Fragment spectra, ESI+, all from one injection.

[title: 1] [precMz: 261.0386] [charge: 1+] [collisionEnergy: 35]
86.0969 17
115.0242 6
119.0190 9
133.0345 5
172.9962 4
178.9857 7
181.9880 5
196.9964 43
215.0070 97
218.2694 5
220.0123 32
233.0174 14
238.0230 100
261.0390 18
Unknown. Retention time: 604 s.

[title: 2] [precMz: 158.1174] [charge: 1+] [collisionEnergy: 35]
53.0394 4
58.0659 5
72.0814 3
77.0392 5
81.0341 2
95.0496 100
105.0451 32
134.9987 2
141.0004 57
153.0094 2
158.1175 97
Composition C8H16NO2+; not identified further. Retention time: 571 s.
Peak assignments: 158.1175 C8H16NO2+ (precursor); 95.0496 C6H7O+ (loss of C2H9NO); 77.0392 C6H5+ (loss of C2H11NO2); 58.0659 C3H8N+

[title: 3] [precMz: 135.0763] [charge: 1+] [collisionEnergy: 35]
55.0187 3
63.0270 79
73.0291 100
Composition C4H11N2O3+; not identified further. Retention time: 613 s.
Peak assignments: 73.0291 C3H5O2+ (loss of CH6N2O)

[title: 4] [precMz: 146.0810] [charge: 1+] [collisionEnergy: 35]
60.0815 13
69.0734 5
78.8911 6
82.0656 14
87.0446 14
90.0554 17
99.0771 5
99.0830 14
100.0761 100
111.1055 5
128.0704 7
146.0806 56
C6H12NO3+; most likely C6H11NO3 as [M+H]+. No structure assigned. Likely class: Carboxylic acids and derivatives. Retention time: 591 s.
Candidates for C6H11NO3 [M+H]+, with the chance of each: CN1CC(O)CC1C(=O)O (0.11); O=C(O)C1CCC(O)CN1 (0.03); something else (0.86)
Peak assignments: 146.0806 C6H12NO3+ (precursor); 128.0704 C6H10NO2+ (loss of H2O); 100.0761 C5H10NO+ (loss of CH2O2); 90.0554 C3H8NO2+ (loss of C3H4O); 87.0446 C4H7O2+ (loss of C2H5NO); 82.0656 C5H8N+ (loss of CH2O2 + H2O); 60.0815 C3H10N+ (loss of C3H2O3)

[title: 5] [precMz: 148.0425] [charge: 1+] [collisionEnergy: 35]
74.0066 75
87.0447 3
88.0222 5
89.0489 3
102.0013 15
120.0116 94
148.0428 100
Composition C5H10NO2S+; not identified further. Retention time: 607 s.
Peak assignments: 148.0428 C5H10NO2S+ (precursor); 120.0116 C3H6NO2S+ (loss of C2H4); 102.0013 C3H4NOS+ (loss of C2H6O); 88.0222 C3H6NS+ (loss of C2H4O2); 74.0066 C2H4NS+ (loss of C3H6O2)

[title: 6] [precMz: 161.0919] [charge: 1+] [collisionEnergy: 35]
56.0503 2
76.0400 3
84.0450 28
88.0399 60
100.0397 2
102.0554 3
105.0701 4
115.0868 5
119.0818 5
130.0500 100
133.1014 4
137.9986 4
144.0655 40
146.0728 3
C6H13N2O3+; most likely C6H12N2O3 as [M+H]+. No structure assigned. Likely class: Carboxylic acids and derivatives. Retention time: 572 s.
Candidates for C6H12N2O3 [M+H]+, with the chance of each: 2-acetamido-3-(methylamino)propanoic acid, CNCC(NC(C)=O)C(=O)O (in silico) (0.14); something else (0.86)
Peak assignments: 144.0655 C6H10NO3+ (loss of NH3); 130.0500 C5H8NO3+ (loss of CH5N); 119.0818 C4H11N2O2+ (loss of C2H2O); 115.0868 C5H11N2O+ (loss of CH2O2); 88.0399 C3H6NO2+ (loss of C3H7NO); 84.0450 C4H6NO+ (loss of C2H7NO2)

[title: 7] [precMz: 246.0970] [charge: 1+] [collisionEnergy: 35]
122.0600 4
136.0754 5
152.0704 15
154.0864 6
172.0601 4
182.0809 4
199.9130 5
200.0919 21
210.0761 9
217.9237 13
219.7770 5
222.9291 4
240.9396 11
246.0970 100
C10H16NO6+; most likely C10H15NO6 as [M+H]+. No structure assigned. Likely class: Carboxylic acids and derivatives. Retention time: 569 s.
Candidates for C10H15NO6 [M+H]+, with the chance of each: Mycosporine glycine, COC1=C(NCC(=O)O)CC(O)(CO)CC1=O (0.30); something else (0.70)
Peak assignments: 246.0970 C10H16NO6+ (precursor); 210.0761 C10H12NO4+ (loss of 2 H2O); 200.0919 C9H14NO4+ (loss of CH2O2); 182.0809 C9H12NO3+ (loss of CH2O2 + H2O); 172.0601 C7H10NO4+ (loss of C3H6O2); 154.0864 C8H12NO2+ (loss of C2H4O4); 152.0704 C8H10NO2+ (loss of C2H6O4); 136.0754 C8H10NO+; 122.0600 C7H8NO+

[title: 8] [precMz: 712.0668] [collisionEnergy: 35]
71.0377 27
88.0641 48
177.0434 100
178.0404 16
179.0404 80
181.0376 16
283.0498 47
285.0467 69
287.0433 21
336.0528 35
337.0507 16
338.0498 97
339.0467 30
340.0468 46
No annotation. Retention time: 622 s.

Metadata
Instrument: Q Exactive
Sample: latitude and longitude as deposited: 48.15 N, 123.01 W; treatment: 13C7,15N-labelled homarine; method: HILIC positive mode DDA; material: marine particulate matter on filter; dose: 90 nM; setting: Puget Sound seawater, 8 m depth, summer; time: 96 hours
Data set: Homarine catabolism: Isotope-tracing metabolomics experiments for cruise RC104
